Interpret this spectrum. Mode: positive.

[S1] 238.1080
[67.055:13] C5H7+ / [69.071:14] C5H9+ / [79.055:14] C6H7+ / [81.071:21] C6H9+ / [89.060:100] C4H9O2+ / [95.086:22] C7H11+ / [97.065:15] C6H9O+ / [119.086:12] C9H11+ / [133.086:36] C6H13O3+ / [178.123:14] / [193.159:13] / [196.134:14] / [221.153:21] / [238.108:21] precursor
Best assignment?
Likely formula C12H15NO4 ([M+H]+, ion C12H16NO4+). Confidence 0.84. Elutes at 952 s.

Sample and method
Source: Cyrtopodium glutiniferum
Instrument: Q Exactive Plus
Preparation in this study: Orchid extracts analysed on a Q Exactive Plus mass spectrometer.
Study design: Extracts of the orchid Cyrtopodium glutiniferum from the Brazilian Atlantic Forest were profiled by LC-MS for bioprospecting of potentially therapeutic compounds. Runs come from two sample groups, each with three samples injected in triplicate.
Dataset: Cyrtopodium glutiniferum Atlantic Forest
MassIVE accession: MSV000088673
